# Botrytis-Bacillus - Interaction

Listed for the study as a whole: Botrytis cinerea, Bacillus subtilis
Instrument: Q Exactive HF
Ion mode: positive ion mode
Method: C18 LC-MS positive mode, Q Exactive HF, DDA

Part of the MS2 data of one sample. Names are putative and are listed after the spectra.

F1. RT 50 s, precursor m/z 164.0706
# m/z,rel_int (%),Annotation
81.945,3,
91.054,9,C7H7+
92.974,2,
102.011,2,
116.053,2,
116.966,4,
117.966,7,
119.049,7,C8H7O+
121.065,13,C8H9O+
122.060,5,C7H8NO+
136.076,11,C8H10NO+
139.982,4,
140.983,12,
146.059,3,C9H8NO+
147.044,4,C9H7O2+
149.048,2,C8H7NO2+•
164.071,100,C9H10NO2+ precursor
F2. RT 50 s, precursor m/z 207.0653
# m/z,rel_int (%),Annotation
55.019,5,C3H3O+
57.034,18,C3H5O+
67.055,3,
69.034,4,C4H5O+
71.050,15,C4H7O+
79.055,6,C6H7+
81.034,16,C5H5O+
85.029,57,C4H5O2+
91.055,13,C7H7+
95.050,100,C6H7O+
96.058,11,
97.029,11,C5H5O2+
99.045,33,C5H7O2+
101.035,5,
105.070,42,C8H9+
107.049,8,C7H7O+
109.029,12,C6H5O2+
110.036,5,
113.024,27,C5H5O3+
115.055,15,C9H7+
117.070,9,C9H9+
119.049,15,C8H7O+
121.029,11,C7H5O2+
121.064,4,C8H9O+
123.044,8,C7H7O2+
133.065,45,C9H9O+
136.076,7,
137.024,5,C7H5O3+
137.059,5,C8H9O2+
145.065,3,
147.044,25,C9H7O2+
161.060,87,C10H9O2+
165.055,4,
179.070,9,C10H11O3+
189.055,70,C11H9O3+
207.065,28,C11H11O4+ precursor
F3. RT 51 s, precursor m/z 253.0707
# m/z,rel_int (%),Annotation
97.029,8,C5H5O2+
103.055,11,C8H7+
105.070,13,C8H9+
107.050,9,C7H7O+
115.054,11,C9H7+
121.029,23,C7H5O2+
127.038,7,C6H7O3+
131.049,15,C9H7O+
133.065,15,C9H9O+
137.060,11,C8H9O2+
143.048,9,
145.065,6,C10H9O+
147.044,17,C9H7O2+
149.060,46,C9H9O2+
159.044,34,C10H7O2+
161.060,100,C10H9O2+
163.039,21,C9H7O3+
165.054,17,C9H9O3+
171.044,36,C11H7O2+
173.060,7,C11H9O2+
175.038,27,
176.046,11,C10H8O3+•
177.055,45,C10H9O3+
179.033,6,C9H7O4+
179.070,13,C10H11O3+
187.039,7,C11H7O3+
189.055,79,C11H9O3+
191.034,19,C10H7O4+
193.050,34,C10H9O4+
194.057,17,C10H10O4+•
205.050,61,C11H9O4+
206.057,7,
207.065,47,C11H11O4+
217.050,46,C12H9O4+
235.060,94,C12H11O5+
253.070,36,C12H13O6+ precursor
F4. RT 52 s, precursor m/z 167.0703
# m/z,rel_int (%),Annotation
50.997,6,
54.970,7,
55.019,9,C3H3O+
60.984,7,
67.055,26,C5H7+
69.034,10,C4H5O+
79.055,28,C6H7+
81.034,14,C5H5O+
81.071,7,C6H9+
83.014,7,C4H3O2+
93.070,48,C7H9+
95.050,31,C6H7O+
97.029,26,C5H5O2+
97.065,30,C6H9O+
107.049,20,C7H7O+
111.044,21,C6H7O2+
111.081,22,C7H11O+
116.845,6,
121.029,13,C7H5O2+
121.065,69,C8H9O+
121.076,68,
121.085,11,
121.102,9,
122.084,24,
123.044,17,C7H7O2+
123.081,8,C8H11O+
123.092,9,
125.024,15,C6H5O3+
125.060,25,C7H9O2+
139.039,13,C7H7O3+
139.075,38,C8H11O2+
139.123,10,
149.023,37,
149.060,32,C9H9O2+
149.071,62,
167.070,100,C9H11O3+ precursor
F5. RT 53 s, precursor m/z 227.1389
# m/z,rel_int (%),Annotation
86.060,16,C4H8NO+
86.097,100,C5H12N+
109.065,6,C7H9O+
111.044,5,C6H7O2+
114.055,15,C5H8NO2+
114.092,7,C6H12NO+
124.067,4,
124.076,11,C7H10NO+
135.081,5,C9H11O+
137.109,6,C8H13N2+
153.055,4,C8H9O3+
163.123,4,C10H15N2+
172.066,5,
181.086,10,C10H13O3+
181.133,8,C10H17N2O+
227.139,65,C11H19N2O3+ precursor
F6. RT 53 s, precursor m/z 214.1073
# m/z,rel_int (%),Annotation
55.055,4,
56.050,21,C3H6N+
71.050,45,C4H7O+
72.081,25,C4H10N+
74.024,4,C2H4NO2+
74.061,32,C3H8NO+
84.045,3,C4H6NO+
95.050,9,C6H7O+
98.061,8,C5H8NO+
102.055,100,C4H8NO2+
113.060,42,C6H9O2+
114.055,26,
115.039,5,
116.071,3,
126.055,3,C6H8NO2+
140.107,3,
141.001,10,
156.102,4,C8H14NO2+
158.027,4,
168.037,5,
168.102,56,C9H14NO2+
196.096,6,
214.106,5,C10H16NO4+ precursor
F7. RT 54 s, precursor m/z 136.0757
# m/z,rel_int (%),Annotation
91.055,100,C7H7+
109.011,3,
119.049,3,
136.076,17,C8H10NO+ precursor
F8. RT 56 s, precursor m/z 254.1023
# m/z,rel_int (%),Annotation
80.050,4,
81.034,36,C5H5O+
91.055,4,
94.065,3,
97.029,6,C5H5O2+
108.045,11,C6H6NO+
110.060,5,C6H8NO+
119.049,5,C8H7O+
122.060,4,
123.044,4,
134.061,4,C8H8NO+
136.076,100,C8H10NO+
138.055,5,C7H8NO2+
144.081,4,C10H10N+
146.060,11,C9H8NO+
147.044,3,
148.076,6,C9H10NO+
155.032,3,
160.076,4,C10H10NO+
162.054,5,
162.091,6,C10H12NO+
164.071,13,C9H10NO2+
165.055,8,C9H9O3+
172.075,9,C11H10NO+
176.070,5,
178.086,4,C10H12NO2+
188.071,22,C11H10NO2+
190.086,10,C11H12NO2+
200.071,3,
206.081,10,C11H12NO3+
208.062,4,
208.097,31,C11H14NO3+
218.081,10,C12H12NO3+
223.159,8,
236.092,8,C12H14NO4+
254.100,8,C12H16NO5+ precursor
F9. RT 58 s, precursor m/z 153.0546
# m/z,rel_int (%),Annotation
53.039,2,
69.034,2,
79.055,25,C6H7+
81.070,2,
93.070,7,
95.050,10,C6H7O+
97.065,3,
107.049,100,C7H7O+
107.086,3,
108.053,2,
111.044,4,C6H7O2+
125.060,10,C7H9O2+
129.985,2,
135.044,5,C8H7O2+
135.081,6,
135.091,2,
153.055,11,C8H9O3+ precursor
F10. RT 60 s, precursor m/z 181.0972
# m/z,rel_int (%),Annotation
69.034,2,C4H5O+
70.066,4,C4H8N+
79.055,5,C6H7+
81.965,2,
84.045,2,C4H6NO+
91.055,3,C7H7+
93.070,4,C7H9+
94.038,2,
95.050,3,C6H7O+
107.049,7,C7H7O+
107.085,3,C8H11+
109.048,3,
111.044,2,C6H7O2+
115.970,3,
121.065,3,C8H9O+
125.061,3,
125.071,15,C6H9N2O+
135.044,17,C8H7O2+
135.063,3,
135.080,5,
135.091,3,C8H11N2+
138.986,5,
139.075,3,C8H11O2+
153.054,4,
153.075,3,
153.102,7,C8H13N2O+
153.138,3,
163.039,4,
163.059,2,
163.074,3,
181.097,100,C9H13N2O2+ precursor
F11. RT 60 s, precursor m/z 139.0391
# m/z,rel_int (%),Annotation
53.039,4,C4H5+
55.055,3,
67.055,3,
69.034,58,C4H5O+
83.050,3,
93.070,5,
95.050,100,C6H7O+
97.065,2,
105.045,6,
111.044,6,C6H7O2+
111.081,3,
115.970,5,
121.029,48,C7H5O2+
139.039,24,C7H7O3+ precursor
F12. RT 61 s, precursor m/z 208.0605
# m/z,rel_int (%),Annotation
55.935,24,
59.985,5,
107.049,20,C7H7O+
107.110,5,
117.057,18,C8H7N+•
118.065,8,C8H8N+
122.978,5,
133.065,5,C9H9O+
134.060,8,C8H8NO+
134.096,6,
136.075,14,C8H10NO+
150.014,5,
162.055,30,C9H8NO2+
162.091,7,
179.986,22,
180.065,7,C9H10NO3+
184.990,9,
190.050,100,C10H8NO3+
190.086,6,
193.965,10,
197.998,6,
208.061,87,C10H10NO4+ precursor
F13. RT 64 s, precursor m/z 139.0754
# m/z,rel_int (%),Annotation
53.039,3,
65.039,2,
67.055,3,
69.034,100,C4H5O+
83.049,2,
93.070,3,
95.050,92,C6H7O+
105.045,4,
111.044,2,
111.080,3,
115.970,3,
121.029,42,
139.076,5,C8H11O2+ precursor
F14. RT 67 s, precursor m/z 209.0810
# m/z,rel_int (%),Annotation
55.929,3,
70.066,4,
81.071,4,
83.050,5,C5H7O+
95.086,11,C7H11+
105.070,8,C8H9+
111.044,42,C6H7O2+
116.875,3,
117.070,3,
118.857,3,
121.065,6,C8H9O+
125.024,3,
133.065,100,C9H9O+
135.080,5,
149.060,6,C9H9O2+
151.076,17,C9H11O2+
163.075,6,C10H11O2+
167.069,3,
180.079,3,
181.086,4,
181.133,3,
191.070,13,C11H11O3+
201.045,3,
209.080,4,C11H13O4+ precursor
F15. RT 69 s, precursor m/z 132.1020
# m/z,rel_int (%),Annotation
86.097,100,C5H12N+
90.904,22,
99.003,5,
122.019,15,
F16. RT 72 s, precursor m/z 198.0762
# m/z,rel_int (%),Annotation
68.050,9,C4H6N+
80.050,6,C5H6N+
84.081,19,C5H10N+
85.029,5,C4H5O2+
94.029,21,C5H4NO+
94.066,81,C6H8N+
106.065,15,C7H8N+
110.061,4,C6H8NO+
124.076,11,C7H10NO+
134.060,16,C8H8NO+
138.056,5,C7H8NO2+
140.071,100,C7H10NO2+
142.158,6,
152.071,64,C8H10NO2+
156.066,7,C7H10NO3+
170.082,6,C8H12NO3+
180.065,31,C9H10NO3+
180.103,5,
192.948,5,
198.077,13,C9H12NO4+ precursor
F17. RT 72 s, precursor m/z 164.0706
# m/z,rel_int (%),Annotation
81.945,2,
93.058,2,
108.080,2,
116.966,2,
117.966,6,
118.065,6,C8H8N+
125.047,2,
136.076,19,C8H10NO+
139.982,3,
140.982,11,
149.048,3,C8H7NO2+•
164.070,100,C9H10NO2+ precursor
F18. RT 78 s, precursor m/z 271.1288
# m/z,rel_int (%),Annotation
55.055,16,C4H7+
64.951,6,
72.081,89,C4H10N+
98.060,24,C5H8NO+
104.874,7,
126.055,100,C6H8NO2+
144.066,52,C6H10NO3+
154.049,45,C7H8NO3+
168.938,6,
207.113,10,C11H15N2O2+
225.123,69,
248.966,7,

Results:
F1 (164.0706): Composition C9H10NO2+; not identified further.
F2 (207.0653): Composition C11H11O4+; not identified further. Co-elutes with F3, which gives this ion as a fragment: possibly formed in the source.
F3 (253.0707): Ion C12H13O6+, likely [M+H]+ of C12H12O6; structure open. (p = 0.86)
F4 (167.0703): Composition C9H11O3+; not identified further. (p = 1.00)
F5 (227.1389): Ion C11H19N2O3+, likely [M+H]+ of C11H18N2O3; structure open. Likely class: Carboxylic acids and derivatives. (p = 0.93).
Possible structures for C11H18N2O3 [M+H]+ (probability): CC(C)CC1NC(=O)C2C(O)CCN2C1=O (0.07) | cyclo(L-Leu-L-4-Hyp), CC(C)CC1NC(=O)C2CC(O)CN2C1=O (0.06) | CC(C)CC1N=C(O)C2CCC(O)N2C1=O (0.04) | not listed (0.83)
F6 (214.1073): Level 3: C10H15NO4 | [M+H]+ | 3-oxo-C6-homoserine lactone or isomer | CCCC(=O)CC(=O)NC1CCOC1=O. Belongs to Carboxylic acids and derivatives.
F7 (136.0757): Composition C8H10NO+; not identified further. Likely class: Benzene and substituted derivatives. (p = 1.00)
F8 (254.1023): Ion C12H16NO5+, likely [M+H]+ of C12H15NO5; structure open.
F9 (153.0546): Composition C8H9O3+; not identified further. Likely class: Phenols.
F10 (181.0972): Composition C9H13N2O2+; not identified further. (p = 0.98)
F11 (139.0391): Ion C7H7O3+, likely [M+H]+ of C7H6O3; structure open. Likely class: Benzene and substituted derivatives. (p = 0.92).
Possible structures for C7H6O3 [M+H]+ (probability): 4-Hydroxybenzoic acid, O=C(O)c1ccc(O)cc1 (0.38) | 3-hydroxybenzoic acid, O=C(O)c1cccc(O)c1 (0.12) | Salicylic acid, O=C(O)c1ccccc1O (0.03) | not listed (0.47)
F12 (208.0605): Composition C10H10NO4+; not identified further. (p = 0.96)
F13 (139.0754): Composition C8H11O2+; not identified further. (p = 1.00)
F14 (209.0810): Composition C11H13O4+; not identified further.
F15 (132.1020): Ion C6H14NO2+, likely [M+H]+ of C6H13NO2; structure open. Likely class: Carboxylic acids and derivatives. (p = 0.98).
Possible structures for C6H13NO2 [M+H]+ (probability): Leucine, CC(C)CC(N)C(=O)O (0.30) | Isoleucine, CCC(C)C(N)C(=O)O (0.13) | Norleucine, CCCCC(N)C(=O)O (0.03) | not listed (0.54)
F16 (198.0762): Ion C9H12NO4+, likely [M+H]+ of C9H11NO4; structure open.
F17 (164.0706): Composition C9H10NO2+; not identified further.
F18 (271.1288): Ion C12H19N2O5+, likely [M+H]+ of C12H18N2O5; structure open. Likely class: Carboxylic acids and derivatives. (p = 0.97)
